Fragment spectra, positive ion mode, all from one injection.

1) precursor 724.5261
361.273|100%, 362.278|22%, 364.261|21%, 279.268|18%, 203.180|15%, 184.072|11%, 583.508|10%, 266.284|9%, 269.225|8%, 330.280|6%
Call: Composition C41H75NO7P+; not identified further. Likely class: Glycerophospholipids. tR 13.4 min.

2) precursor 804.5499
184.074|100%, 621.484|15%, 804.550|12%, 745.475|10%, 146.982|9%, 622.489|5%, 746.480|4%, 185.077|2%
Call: [M+H]+ of PC 38:7, C46H78NO8P. tR 13.4 min.

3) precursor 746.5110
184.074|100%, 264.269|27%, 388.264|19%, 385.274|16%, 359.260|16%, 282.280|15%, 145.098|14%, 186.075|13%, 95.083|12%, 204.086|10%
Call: Best ion formula, uncertain: C43H73NO7P+. Likely class: Glycerophospholipids. tR 13.0 min.

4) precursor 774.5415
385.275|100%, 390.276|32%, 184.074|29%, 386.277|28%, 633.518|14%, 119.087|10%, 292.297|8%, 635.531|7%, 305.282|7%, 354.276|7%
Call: Composition C45H77NO7P+; not identified further. Likely class: Glycerophospholipids. tR 13.4 min.

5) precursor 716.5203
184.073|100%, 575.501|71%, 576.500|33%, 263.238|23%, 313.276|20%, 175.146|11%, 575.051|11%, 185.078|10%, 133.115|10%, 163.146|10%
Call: Composition C39H75NO8P+; not identified further. Likely class: Glycerophospholipids. tR 13.4 min.

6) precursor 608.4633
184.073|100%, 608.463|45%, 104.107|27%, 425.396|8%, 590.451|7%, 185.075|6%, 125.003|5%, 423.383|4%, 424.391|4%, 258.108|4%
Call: lysophosphatidylcholine; LPC 24:0; C32H66NO7P; [M+H]+. tR 11.9 min.

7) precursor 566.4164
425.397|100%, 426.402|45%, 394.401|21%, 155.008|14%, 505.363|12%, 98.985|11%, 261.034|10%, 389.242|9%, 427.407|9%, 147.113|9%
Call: LPE 24:0, C29H60NO7P, [M+H]+; lysophosphatidylethanolamine by its class-specific fragments. tR 11.7 min.

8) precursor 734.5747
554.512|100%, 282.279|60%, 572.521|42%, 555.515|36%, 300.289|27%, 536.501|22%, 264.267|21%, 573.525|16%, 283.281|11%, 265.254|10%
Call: Ion C40H80NO10+, likely [M+H]+ of C40H79NO10; structure open. Likely class: Sphingolipids. tR 12.5 min.

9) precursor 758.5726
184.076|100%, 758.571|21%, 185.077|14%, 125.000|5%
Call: [M+H]+ of PC 34:2, C42H80NO8P. tR 13.4 min.

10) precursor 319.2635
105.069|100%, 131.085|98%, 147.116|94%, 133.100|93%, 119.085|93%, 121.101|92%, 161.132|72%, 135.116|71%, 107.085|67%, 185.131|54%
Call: Level 3: C21H34O2 | [M+H]+ | FA 20:4 methyl ester or isomer. The chain is known only by its carbons and double bonds. Class: fatty acid ester. tR 12.3 min.

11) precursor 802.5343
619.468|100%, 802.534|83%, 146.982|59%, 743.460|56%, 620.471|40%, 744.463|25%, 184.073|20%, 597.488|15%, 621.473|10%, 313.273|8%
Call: [M+Na]+ of PC 36:5, C44H78NO8P. tR 13.0 min.

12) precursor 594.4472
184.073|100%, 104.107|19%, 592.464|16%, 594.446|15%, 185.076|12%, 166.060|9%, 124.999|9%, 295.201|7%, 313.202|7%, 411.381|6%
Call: Level 3: LPC 23:0 | C31H64NO7P | [M+H]+. The spectrum gives chain length, not branching or attachment site. tR 11.5 min.

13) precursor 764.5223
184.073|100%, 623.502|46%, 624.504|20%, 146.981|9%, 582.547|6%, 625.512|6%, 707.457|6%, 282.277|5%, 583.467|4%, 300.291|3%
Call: Composition C43H75NO8P+; not identified further. Likely class: Glycerophospholipids. tR 13.2 min.

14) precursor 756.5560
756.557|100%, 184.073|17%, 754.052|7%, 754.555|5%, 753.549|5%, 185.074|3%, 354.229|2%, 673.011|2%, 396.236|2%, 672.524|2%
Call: Lipid: PC 34:3 (C42H78NO8P, [M+H]+). Only the total of carbons and double bonds is known. tR 12.5 min.

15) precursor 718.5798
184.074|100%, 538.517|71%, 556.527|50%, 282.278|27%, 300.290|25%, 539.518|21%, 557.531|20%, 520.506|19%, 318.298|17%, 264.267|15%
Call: Best formula C40H79NO9 as [M+H]+; not identified further. tR 12.7 min.

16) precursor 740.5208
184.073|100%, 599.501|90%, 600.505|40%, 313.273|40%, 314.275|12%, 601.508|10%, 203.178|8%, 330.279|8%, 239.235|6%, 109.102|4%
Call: Composition C41H75NO8P+; not identified further. Likely class: Glycerophospholipids. tR 13.3 min.

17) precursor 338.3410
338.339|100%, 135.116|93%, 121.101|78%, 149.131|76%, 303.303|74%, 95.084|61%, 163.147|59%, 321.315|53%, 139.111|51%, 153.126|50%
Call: Tentative: FA 22:1 amide (C22H43NO, [M+H]+). Belongs to fatty acid amide. tR 12.4 min.

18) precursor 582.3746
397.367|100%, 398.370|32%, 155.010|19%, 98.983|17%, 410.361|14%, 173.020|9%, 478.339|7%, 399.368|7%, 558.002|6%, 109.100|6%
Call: [M+H]+ of LPS 22:0, C28H56NO9P. tR 11.5 min.

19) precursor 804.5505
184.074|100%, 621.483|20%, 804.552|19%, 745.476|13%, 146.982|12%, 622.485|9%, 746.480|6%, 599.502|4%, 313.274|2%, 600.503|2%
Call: [M+H]+ of PC 38:7, C46H78NO8P. tR 13.4 min.

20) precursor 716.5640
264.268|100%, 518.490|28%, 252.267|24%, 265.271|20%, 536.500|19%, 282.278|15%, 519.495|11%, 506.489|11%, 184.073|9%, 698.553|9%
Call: Ion C40H78NO9+, likely [M+H]+ of C40H77NO9; structure open. Likely class: Sphingolipids. tR 12.8 min.

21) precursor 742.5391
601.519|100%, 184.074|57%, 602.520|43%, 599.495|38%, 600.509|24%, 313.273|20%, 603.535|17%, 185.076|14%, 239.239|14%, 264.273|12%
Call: Composition C41H77NO8P+; not identified further. Likely class: Glycerophospholipids. tR 13.4 min.

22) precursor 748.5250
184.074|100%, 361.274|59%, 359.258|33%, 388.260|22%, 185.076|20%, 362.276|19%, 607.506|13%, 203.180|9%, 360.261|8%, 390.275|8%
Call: Composition C43H75NO7P+; not identified further. Likely class: Glycerophospholipids. tR 13.2 min.

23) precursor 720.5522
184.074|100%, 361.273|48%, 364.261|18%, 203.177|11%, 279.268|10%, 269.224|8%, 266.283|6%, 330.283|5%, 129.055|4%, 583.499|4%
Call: Level 3: PC 31:0 | C39H78NO8P | [M+H]+. Sum composition; the individual chains are not resolved. tR 13.4 min.

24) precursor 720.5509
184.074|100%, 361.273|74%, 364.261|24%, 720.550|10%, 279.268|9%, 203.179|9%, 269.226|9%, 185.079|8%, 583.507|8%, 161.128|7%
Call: Fragments are those of a phosphatidylcholine. Mass fits PC 31:0, C39H78NO8P, as [M+H]+. tR 13.4 min.

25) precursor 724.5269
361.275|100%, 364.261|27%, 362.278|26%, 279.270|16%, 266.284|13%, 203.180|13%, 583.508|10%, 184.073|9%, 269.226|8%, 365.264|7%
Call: Composition C41H75NO7P+; not identified further. Likely class: Glycerophospholipids. tR 13.5 min.

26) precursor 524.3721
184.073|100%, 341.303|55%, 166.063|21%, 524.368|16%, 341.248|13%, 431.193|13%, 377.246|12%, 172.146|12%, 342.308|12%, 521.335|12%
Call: Level 3: LPC 18:0 | C26H54NO7P | [M+H]+. The spectrum gives chain length, not branching or attachment site. tR 11.7 min.

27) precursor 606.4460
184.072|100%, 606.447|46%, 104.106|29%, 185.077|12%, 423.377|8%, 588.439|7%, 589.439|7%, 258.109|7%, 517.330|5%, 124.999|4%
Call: [M+H]+ of LPC 24:1, C32H64NO7P (rule-based lipid annotation). tR 11.2 min.

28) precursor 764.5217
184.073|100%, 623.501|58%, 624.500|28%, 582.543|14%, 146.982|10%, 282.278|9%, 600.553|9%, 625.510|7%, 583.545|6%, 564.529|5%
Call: Composition C43H75NO8P+; not identified further. Likely class: Glycerophospholipids. tR 13.1 min.

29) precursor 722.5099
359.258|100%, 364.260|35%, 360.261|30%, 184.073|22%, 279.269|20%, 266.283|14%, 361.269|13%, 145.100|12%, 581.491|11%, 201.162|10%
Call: Composition C41H73NO7P+; not identified further. Likely class: Glycerophospholipids. tR 13.2 min.

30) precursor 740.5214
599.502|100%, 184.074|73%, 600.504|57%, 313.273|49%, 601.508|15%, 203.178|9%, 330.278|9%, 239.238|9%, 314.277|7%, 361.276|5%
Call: Composition C41H75NO8P+; not identified further. Likely class: Glycerophospholipids. tR 13.3 min.

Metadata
Species: Mus musculus
Acquired on: maXis
Preparation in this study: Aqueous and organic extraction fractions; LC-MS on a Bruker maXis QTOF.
Extract: aqueous
Data set: Mouse dataset
Tags: Mouse
MassIVE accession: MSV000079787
